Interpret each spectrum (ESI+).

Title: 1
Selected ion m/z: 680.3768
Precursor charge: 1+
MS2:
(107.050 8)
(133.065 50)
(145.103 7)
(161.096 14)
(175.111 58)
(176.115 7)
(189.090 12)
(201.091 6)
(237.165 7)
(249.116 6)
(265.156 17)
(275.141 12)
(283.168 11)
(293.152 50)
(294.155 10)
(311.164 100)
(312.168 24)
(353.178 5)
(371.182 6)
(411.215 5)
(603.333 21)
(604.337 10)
Assigned ions: 603.333 C37H47O7+, 311.164 C20H23O3+, 293.152 C20H21O2+, 265.156 C19H21O+, 175.111 C12H15O+, 133.065 C9H9O+. Likely formula C39H50O9 ([M+NH4]+, ion C39H54NO9+). Likely class: Prenol lipids. Observed at 12.4 min.

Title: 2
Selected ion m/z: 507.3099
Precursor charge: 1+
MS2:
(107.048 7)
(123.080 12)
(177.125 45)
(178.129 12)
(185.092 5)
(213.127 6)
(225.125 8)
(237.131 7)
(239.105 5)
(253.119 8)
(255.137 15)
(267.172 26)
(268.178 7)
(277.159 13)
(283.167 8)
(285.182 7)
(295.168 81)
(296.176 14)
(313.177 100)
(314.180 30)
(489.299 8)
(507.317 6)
Fragments: 313.177 C20H25O3+, 295.168 C20H23O2+, 277.159 C20H21O+, 267.172 C19H23O+, 255.137 C17H19O2+, 177.125 C12H17O+. The ion is C32H43O5+. Observed at 12.4 min.

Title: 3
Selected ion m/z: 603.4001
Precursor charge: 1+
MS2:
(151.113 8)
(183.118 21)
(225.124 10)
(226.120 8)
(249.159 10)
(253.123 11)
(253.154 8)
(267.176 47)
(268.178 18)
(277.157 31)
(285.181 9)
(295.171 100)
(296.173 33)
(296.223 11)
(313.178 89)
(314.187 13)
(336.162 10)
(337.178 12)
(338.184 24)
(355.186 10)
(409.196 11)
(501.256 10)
The ion is C34H55N2O7+. Another ion of the same compound would help confirm this. Observed at 12.5 min.

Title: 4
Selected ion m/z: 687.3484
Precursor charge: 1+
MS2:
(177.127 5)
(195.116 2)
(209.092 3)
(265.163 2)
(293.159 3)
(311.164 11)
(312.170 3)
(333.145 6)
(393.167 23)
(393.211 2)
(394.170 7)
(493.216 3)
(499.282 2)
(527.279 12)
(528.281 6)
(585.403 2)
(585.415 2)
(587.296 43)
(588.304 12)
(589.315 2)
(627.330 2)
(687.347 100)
Assigned ions: 293.159 C13H25O7+, 209.092 C13H14NaO+, 177.127 C12H17O+. Likely formula C39H52O9 ([M+Na]+, ion C39H52NaO9+). Likely class: Prenol lipids. Observed at 13.0 min.

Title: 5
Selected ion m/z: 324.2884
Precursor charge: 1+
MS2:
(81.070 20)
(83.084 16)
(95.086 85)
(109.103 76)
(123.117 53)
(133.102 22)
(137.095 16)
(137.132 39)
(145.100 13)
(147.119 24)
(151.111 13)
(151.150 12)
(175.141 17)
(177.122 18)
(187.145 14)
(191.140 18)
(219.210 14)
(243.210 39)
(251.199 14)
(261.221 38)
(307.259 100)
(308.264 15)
Fragments: 307.259 C20H35O2+, 261.221 C18H29O+, 243.210 C18H27+, 137.132 C10H17+, 123.117 C9H15+, 95.086 C7H11+. The ion is C20H38NO2+. Observed at 13.3 min.

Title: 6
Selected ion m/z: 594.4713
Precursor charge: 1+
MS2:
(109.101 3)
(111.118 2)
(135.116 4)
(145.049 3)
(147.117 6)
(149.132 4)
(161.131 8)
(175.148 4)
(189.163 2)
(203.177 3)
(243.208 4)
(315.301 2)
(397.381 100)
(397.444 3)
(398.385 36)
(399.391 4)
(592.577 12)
Fragments: 397.381 C29H49+, 243.208 C18H27+, 175.148 C13H19+. Tentative: Daucosterol (C35H60O6, [M+NH4]+), CCC(CCC(C)C1CCC2C3CC=C4CC(OC5OC(CO)C(O)C(O)C5O)CCC4(C)C3CCC12C)C(C)C, or a close isomer. (Lipids and lipid-like molecules / Steroids and steroid derivatives). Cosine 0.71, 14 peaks. Observed at 13.6 min.

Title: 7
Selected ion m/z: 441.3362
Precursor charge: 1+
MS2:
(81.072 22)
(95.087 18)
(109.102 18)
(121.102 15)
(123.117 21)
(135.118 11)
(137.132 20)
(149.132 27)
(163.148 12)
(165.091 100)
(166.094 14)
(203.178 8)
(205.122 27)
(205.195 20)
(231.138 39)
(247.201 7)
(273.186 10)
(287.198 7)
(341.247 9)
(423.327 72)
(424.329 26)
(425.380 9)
Main product ions: 423.327 C29H43O2+, 165.091 C10H13O2+. Likely formula C29H44O3 ([M+H]+, ion C29H45O3+). Likely class: Prenol lipids. Observed at 13.8 min.
Candidates for C29H44O3 [M+H]+, with the chance of each: Vatiquinone, CC(C)=CCCC(C)=CCCC(C)=CCCC(C)(O)CCC1=C(C)C(=O)C(C)=C(C)C1=O, p=0.18; 13'-hydroxy-alpha-tocotrienol, CC(=CCCC(C)=CCCC(C)=CCCC1(C)CCc2c(C)c(O)c(C)c(C)c2O1)CO, p=0.06; not listed, p=0.76

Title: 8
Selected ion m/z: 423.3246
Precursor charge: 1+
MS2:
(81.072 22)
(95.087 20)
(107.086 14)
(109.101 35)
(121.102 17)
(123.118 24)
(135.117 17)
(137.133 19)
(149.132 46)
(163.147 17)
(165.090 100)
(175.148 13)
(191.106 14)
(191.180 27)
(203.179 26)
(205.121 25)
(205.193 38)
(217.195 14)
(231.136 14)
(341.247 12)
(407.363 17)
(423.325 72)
Assigned ions: 165.090 C10H13O2+, 149.132 C11H17+. The ion is C29H43O2+. Observed at 13.8 min.
Candidates for C29H44O3 [M+H-H2O]+, with the chance of each: Vatiquinone, CC(C)=CCCC(C)=CCCC(C)=CCCC(C)(O)CCC1=C(C)C(=O)C(C)=C(C)C1=O, p=0.30; not listed, p=0.70

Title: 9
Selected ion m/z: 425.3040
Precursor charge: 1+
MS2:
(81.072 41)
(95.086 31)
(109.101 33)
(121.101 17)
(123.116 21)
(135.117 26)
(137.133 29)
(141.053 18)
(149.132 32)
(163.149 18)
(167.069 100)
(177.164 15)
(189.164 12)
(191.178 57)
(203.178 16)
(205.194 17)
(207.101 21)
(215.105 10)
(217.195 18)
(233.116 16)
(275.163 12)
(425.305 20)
Peaks explained: 191.178 C14H23+, 167.069 C9H11O3+, 149.132 C11H17+, 109.101 C8H13+. The ion is C28H41O3+. Likely class: Prenol lipids. Observed at 14.0 min.
Candidates for C28H40O3 [M+H]+, with the chance of each: COC1=CC(=O)C(C)=C(CC=C(C)CCC=C(C)CCC=C(C)CCC=C(C)C)C1=O, p=0.26; not listed, p=0.74

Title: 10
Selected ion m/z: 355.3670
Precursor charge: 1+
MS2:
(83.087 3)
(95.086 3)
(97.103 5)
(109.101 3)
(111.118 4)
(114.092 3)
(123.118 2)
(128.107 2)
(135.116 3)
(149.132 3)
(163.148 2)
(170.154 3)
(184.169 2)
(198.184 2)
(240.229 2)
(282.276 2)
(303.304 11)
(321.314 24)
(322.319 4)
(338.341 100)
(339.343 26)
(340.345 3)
Ion formula probably C22H47N2O+. Another ion of the same compound would help confirm this. Observed at 14.0 min.

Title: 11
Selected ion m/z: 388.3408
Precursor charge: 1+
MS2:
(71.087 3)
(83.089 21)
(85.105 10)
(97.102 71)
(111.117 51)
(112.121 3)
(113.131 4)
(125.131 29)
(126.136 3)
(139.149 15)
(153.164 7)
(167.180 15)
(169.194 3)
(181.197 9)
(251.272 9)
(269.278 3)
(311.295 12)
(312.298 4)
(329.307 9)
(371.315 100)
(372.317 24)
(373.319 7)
Peaks explained: 371.315 C22H43O4+, 97.102 C7H13+. Likely formula C22H42O4 ([M+NH4]+, ion C22H46NO4+). Observed at 14.2 min.

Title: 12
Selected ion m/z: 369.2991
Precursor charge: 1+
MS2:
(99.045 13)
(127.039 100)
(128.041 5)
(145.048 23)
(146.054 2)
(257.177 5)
Main product ions: 257.177 C14H25O4+, 145.048 C6H9O4+, 127.039 C6H7O3+, 99.045 C5H7O2+. Likely formula C22H40O4 ([M+H]+, ion C22H41O4+). Likely class: Fatty Acyls. Observed at 14.4 min.

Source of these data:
MS platform: Maxis II q-TOF
Study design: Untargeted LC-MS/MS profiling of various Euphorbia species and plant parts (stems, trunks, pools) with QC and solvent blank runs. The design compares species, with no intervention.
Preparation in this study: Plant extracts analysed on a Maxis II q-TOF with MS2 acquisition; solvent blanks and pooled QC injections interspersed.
This injection: run type: pooled QC
Data set: Various plant parts
MassIVE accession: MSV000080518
